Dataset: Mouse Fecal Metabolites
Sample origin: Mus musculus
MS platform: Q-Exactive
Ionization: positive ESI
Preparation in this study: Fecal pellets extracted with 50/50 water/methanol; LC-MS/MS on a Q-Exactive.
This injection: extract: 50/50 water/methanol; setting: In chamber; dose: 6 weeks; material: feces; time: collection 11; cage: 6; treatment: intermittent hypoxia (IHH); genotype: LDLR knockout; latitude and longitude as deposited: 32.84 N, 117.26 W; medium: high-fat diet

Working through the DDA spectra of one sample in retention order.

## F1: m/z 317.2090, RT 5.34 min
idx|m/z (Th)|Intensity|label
1|69.070|8|C5H9+
2|71.086|17|C5H11+
3|81.070|13|C6H9+
4|95.085|13|C7H11+
5|99.080|12|C6H11O+
6|109.101|14|C8H13+
7|119.086|12|C9H11+ (loss of C9H19NaO3)
8|121.101|9|C9H13+ (loss of C9H17NaO3)
9|133.101|9|C10H13+ (loss of C8H17NaO3)
10|147.117|10|C11H15+ (loss of C7H15NaO3)
11|149.096|20|C10H13O+ (loss of C8H17NaO2)
12|253.195|12|
13|271.205|15|C17H28NaO+ (loss of CH2O2)
14|317.209|100|precursor
Result: Composition C18H30NaO3+; not identified further. Another ion of the same compound would help confirm this.

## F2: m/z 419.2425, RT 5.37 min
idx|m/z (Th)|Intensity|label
1|81.070|9|C6H9+
2|93.070|6|C7H9+
3|95.085|13|C7H11+
4|107.085|7|C8H11+
5|109.101|7|C8H13+
6|123.117|9|C9H15+
7|151.112|6|C10H15O+
8|181.086|6|C10H13O3+
9|195.102|6|C11H15O3+
10|197.081|100|C10H13O4+
11|198.084|13|
12|231.101|9|C14H15O3+ (loss of C10H20O3)
13|235.096|6|C13H15O4+ (loss of C11H20O2)
14|237.112|8|C13H17O4+ (loss of C11H18O2)
Result: Composition C24H35O6+; not identified further. Class: Prenol lipids.

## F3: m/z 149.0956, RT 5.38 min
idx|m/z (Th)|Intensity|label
1|56.050|3|
2|67.935|3|
3|79.054|3|C6H7+ (loss of C4H6O)
4|91.054|5|C7H7+ (loss of C3H6O)
5|93.070|12|C7H9+ (loss of C3H4O)
6|104.053|3|
7|105.070|7|C8H9+ (loss of C2H4O)
8|109.076|2|
9|121.028|5|
10|121.101|17|C9H13+ (loss of CO)
11|126.974|3|
12|133.032|2|
13|140.951|2|
14|149.096|100|precursor
Result: Composition C10H13O+; not identified further. Possibly formed in the source.

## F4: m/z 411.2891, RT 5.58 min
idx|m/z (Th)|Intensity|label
1|81.070|36|C6H9+
2|95.085|50|C7H11+
3|107.085|26|C8H11+
4|109.101|31|C8H13+
5|121.101|29|C9H13+
6|135.117|45|C10H15+
7|149.096|100|C10H13O+
8|161.096|36|C11H13O+
9|173.096|25|C12H13O+
10|175.112|26|C12H15O+
11|201.164|30|C15H21+
12|275.200|33|C18H27O2+ (loss of C9H12O)
13|277.216|55|C18H29O2+ (loss of C9H10O)
14|411.289|91|precursor
Result: Composition C27H39O3+; not identified further.

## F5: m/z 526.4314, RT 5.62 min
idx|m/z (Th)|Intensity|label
1|57.070|12|C4H9+
2|71.086|11|C5H11+
3|85.101|8|C6H13+
4|87.044|4|C4H7O2+
5|89.060|100|
6|90.063|4|
7|133.086|68|
8|134.090|4|
9|177.112|16|
10|327.201|30|C14H31O8+ (loss of C13H29N)
11|328.204|5|
12|339.290|4|
Result: C27H60NO8+; most likely C27H56O8 as [M+NH4]+. No structure assigned. Class: Organooxygen compounds.
Candidates for C27H56O8 [M+NH4]+, with the chance of each: CCCCCCCCCCCCCOCCOCCOCCOCCOCCOCCOCCO (0.19); CCCCCCCCCCCC(C)OCCOCCOCCOCCOCCOCCOCCO (in silico) (0.10); other (0.71)

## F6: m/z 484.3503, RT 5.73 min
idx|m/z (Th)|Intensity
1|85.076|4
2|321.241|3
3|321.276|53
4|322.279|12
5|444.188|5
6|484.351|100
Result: No annotation.

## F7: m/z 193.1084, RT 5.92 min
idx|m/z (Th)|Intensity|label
1|70.065|34|C4H8N+ (loss of C5H5N3O)
2|83.060|34|C4H7N2+ (loss of C5H6N2O)
3|85.076|35|C4H9N2+ (loss of C5H4N2O)
4|109.076|48|C6H9N2+ (loss of C3H4N2O)
5|110.071|95|C5H8N3+ (loss of C4H5NO)
6|111.092|73|C6H11N2+ (loss of C3H2N2O)
7|112.087|74|C5H10N3+ (loss of C4H3NO)
8|124.087|38|C6H10N3+ (loss of C3H3NO)
9|136.087|76|C7H10N3+ (loss of C2H3NO)
10|149.082|34|C7H9N4+ (loss of C2H4O)
11|150.105|43|
12|151.098|100|C7H11N4+ (loss of C2H2O)
13|153.113|52|
14|177.113|47|
Result: Composition C9H13N4O+; not identified further. Another ion of the same compound would help confirm this.

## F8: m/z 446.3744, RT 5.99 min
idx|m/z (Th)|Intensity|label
1|69.070|5|C5H9+
2|164.083|45|C10H12O2+•
3|165.091|100|C10H13O2+
4|166.094|14|
5|205.122|15|C13H17O2+
6|428.365|100|C27H46N3O+ (loss of H2O)
7|429.368|38|
Result: Ion C27H48N3O2+; neutral C27H47N3O2, RDBE 6; structure open.

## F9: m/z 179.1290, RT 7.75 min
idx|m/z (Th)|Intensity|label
1|58.066|21|C3H8N+ (loss of C6H7N3)
2|95.060|28|C5H7N2+ (loss of C4H8N2)
3|97.076|25|C5H9N2+ (loss of C4H6N2)
4|111.968|31|
5|116.972|35|
6|119.049|41|
7|121.076|18|C7H9N2+ (loss of C2H6N2)
8|122.071|19|C6H8N3+ (loss of C3H7N)
9|136.087|32|C7H10N3+ (loss of C2H5N)
10|137.082|100|C6H9N4+ (loss of C3H6)
11|138.103|43|C7H12N3+ (loss of C2H3N)
12|139.098|24|C6H11N4+ (loss of C3H4)
13|162.102|20|C9H12N3+ (loss of NH3)
14|179.129|50|precursor
Result: Composition C9H15N4+; not identified further.
